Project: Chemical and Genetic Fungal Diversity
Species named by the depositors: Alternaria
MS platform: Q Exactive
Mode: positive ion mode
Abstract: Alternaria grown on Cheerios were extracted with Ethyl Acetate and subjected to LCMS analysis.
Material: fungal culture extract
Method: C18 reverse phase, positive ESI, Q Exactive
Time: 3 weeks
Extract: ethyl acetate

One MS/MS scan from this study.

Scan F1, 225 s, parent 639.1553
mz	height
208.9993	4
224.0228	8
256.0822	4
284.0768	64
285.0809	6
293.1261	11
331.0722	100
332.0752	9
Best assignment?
No confident match or formula.
